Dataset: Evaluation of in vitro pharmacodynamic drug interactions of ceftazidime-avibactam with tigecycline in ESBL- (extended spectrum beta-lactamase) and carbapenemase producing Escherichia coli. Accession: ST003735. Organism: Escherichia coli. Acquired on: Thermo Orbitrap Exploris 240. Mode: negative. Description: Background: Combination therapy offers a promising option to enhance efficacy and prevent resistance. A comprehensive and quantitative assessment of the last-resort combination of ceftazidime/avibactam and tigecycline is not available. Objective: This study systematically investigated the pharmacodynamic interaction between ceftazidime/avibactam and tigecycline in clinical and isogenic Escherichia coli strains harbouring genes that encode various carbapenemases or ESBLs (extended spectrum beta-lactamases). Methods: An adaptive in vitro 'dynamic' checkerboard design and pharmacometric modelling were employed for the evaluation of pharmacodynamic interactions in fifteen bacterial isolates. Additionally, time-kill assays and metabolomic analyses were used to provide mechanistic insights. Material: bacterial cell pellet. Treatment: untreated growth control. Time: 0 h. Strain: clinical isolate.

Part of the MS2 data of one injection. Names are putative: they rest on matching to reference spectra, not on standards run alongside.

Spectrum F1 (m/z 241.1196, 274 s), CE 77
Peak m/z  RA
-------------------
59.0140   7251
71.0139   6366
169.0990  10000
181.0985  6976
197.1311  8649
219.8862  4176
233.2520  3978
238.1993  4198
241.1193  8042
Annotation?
The ion is C11H17N2O4-. Estimated probability 1.00.

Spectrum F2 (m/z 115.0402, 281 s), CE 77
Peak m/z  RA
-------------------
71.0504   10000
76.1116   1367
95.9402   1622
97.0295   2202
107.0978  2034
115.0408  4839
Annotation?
Ion C5H7O3-, likely [M-H]- of C5H8O3; structure open. Estimated probability 0.98.
Ranked candidates for C5H8O3 [M-H]-: Levulinic acid, CC(=O)CCC(=O)O (36%); 5-oxopentanoate, O=CCCCC(=O)O (10%); none of these (54%)

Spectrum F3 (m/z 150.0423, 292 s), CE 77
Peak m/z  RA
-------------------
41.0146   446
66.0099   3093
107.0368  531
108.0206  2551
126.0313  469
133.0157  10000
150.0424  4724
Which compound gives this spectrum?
[M-H]- of C5H5N5O: guanine, Nc1nc(O)c2[nH]cnc2n1. Class: Imidazopyrimidines. Estimated probability 0.90.
Ranked candidates for C5H5N5O [M-H]-: guanine, Nc1nc(O)c2[nH]cnc2n1 (90%); none of these (10%)

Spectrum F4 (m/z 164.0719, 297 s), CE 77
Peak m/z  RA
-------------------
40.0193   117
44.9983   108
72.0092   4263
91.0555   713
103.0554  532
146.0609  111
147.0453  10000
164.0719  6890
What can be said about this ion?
[M-H]- of C9H11NO2: Phenylalanine, NC(Cc1ccccc1)C(=O)O. Class: Carboxylic acids and derivatives. Estimated probability 0.97.
Ranked candidates for C9H11NO2 [M-H]-: Phenylalanine, NC(Cc1ccccc1)C(=O)O (97%); none of these (3%)

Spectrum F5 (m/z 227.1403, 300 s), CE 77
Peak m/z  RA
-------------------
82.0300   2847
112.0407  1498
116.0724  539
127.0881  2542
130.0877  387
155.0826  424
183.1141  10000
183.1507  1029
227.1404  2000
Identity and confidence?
Ion C11H19N2O3-, likely [M-H]- of C11H20N2O3; structure open. Estimated probability 0.97.

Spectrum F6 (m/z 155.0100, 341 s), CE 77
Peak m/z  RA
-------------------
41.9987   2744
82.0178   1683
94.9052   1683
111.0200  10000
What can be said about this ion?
Ion C5H3N2O4-, likely [M-H]- of C5H4N2O4; structure open. Estimated probability 0.98.
Ranked candidates for C5H4N2O4 [M-H]-: Orotic acid, O=C(O)c1cc(O)nc(O)n1 (36%); none of these (64%)

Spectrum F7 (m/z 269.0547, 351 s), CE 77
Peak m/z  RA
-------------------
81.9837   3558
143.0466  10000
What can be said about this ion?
The ion is C8H14ClN2O6-. Another ion of the same compound would help confirm this. Estimated probability 0.97.

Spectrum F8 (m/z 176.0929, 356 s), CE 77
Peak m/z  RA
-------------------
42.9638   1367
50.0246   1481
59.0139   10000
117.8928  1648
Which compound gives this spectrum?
The ion is C7H14NO4-. Estimated probability 0.98.

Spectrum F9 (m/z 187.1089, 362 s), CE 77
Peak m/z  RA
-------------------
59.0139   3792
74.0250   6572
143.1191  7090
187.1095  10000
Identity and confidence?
Ion C8H15N2O3-, likely [M-H]- of C8H16N2O3; structure open. Class: Carboxylic acids and derivatives. Estimated probability 0.99.

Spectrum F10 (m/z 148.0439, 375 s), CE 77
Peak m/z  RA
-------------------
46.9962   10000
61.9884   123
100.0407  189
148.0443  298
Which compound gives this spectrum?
[M-H]- of C5H11NO2S: Methionine, CSCCC(N)C(=O)O. Class: Carboxylic acids and derivatives. Estimated probability 0.90.
Ranked candidates for C5H11NO2S [M-H]-: Methionine, CSCCC(N)C(=O)O (90%); none of these (10%)

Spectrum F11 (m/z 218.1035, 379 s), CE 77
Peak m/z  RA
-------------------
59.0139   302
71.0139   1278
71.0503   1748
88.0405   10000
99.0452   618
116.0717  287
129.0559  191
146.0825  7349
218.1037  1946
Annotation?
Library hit: pantothenic acid; C9H17NO5; [M-H]-; CC(C)(CO)C(O)C(=O)NCCC(=O)O. Class: Organic oxygen compounds / Organooxygen compounds.

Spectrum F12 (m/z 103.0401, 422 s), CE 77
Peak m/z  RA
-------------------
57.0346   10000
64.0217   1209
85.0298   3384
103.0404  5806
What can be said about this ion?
The ion is C4H7O3-. Estimated probability 1.00.

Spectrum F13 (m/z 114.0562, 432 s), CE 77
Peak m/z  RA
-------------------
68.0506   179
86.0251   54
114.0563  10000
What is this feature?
The ion is C5H8NO2-. Class: Carboxylic acids and derivatives. Estimated probability 1.00.

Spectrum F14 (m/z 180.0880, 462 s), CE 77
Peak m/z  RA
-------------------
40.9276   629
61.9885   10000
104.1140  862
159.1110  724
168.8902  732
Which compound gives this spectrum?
The ion is C6H14NO5-. Estimated probability 1.00.

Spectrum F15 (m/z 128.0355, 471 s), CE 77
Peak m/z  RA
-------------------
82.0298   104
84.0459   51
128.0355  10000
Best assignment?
The ion is C5H6NO3-. Class: Carboxylic acids and derivatives. Estimated probability 1.00.

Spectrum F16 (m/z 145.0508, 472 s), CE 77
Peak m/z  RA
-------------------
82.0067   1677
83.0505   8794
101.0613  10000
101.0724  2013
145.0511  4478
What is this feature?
The ion is C6H9O4-. Estimated probability 1.00.

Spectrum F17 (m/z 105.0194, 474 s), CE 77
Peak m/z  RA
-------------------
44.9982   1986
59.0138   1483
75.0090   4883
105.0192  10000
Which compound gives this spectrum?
The ion is C3H5O4-. Class: Organooxygen compounds. Estimated probability 1.00.

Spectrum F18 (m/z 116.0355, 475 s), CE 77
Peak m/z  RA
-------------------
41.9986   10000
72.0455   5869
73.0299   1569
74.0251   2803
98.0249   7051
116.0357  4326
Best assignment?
The ion is C4H6NO3-. Estimated probability 1.00.

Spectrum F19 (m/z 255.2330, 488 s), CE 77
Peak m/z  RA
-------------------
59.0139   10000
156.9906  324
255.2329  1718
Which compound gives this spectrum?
Ion C16H31O2-, likely [M-H]- of C16H32O2; structure open. Class: Fatty Acyls. Estimated probability 0.94.
Ranked candidates for C16H32O2 [M-H]-: Palmitic acid, CCCCCCCCCCCCCCCC(=O)O (30%); Tetradecyl acetate, CCCCCCCCCCCCCCOC(C)=O (7%); none of these (63%)

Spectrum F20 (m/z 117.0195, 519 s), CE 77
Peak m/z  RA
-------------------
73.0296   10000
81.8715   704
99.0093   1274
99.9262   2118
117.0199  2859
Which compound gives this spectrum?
Ion C4H5O4-, likely [M-H]- of C4H6O4; structure open. Estimated probability 0.98.
Ranked candidates for C4H6O4 [M-H]-: Succinic acid, O=C(O)CCC(=O)O (37%); none of these (63%)
